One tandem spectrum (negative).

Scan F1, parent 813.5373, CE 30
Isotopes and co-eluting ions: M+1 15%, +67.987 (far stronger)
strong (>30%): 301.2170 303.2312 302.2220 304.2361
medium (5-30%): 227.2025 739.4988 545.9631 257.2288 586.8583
No annotation. Eluted at 7.5 min.

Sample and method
Instrument: Thermo Orbitrap ID-X Tribrid
Sample: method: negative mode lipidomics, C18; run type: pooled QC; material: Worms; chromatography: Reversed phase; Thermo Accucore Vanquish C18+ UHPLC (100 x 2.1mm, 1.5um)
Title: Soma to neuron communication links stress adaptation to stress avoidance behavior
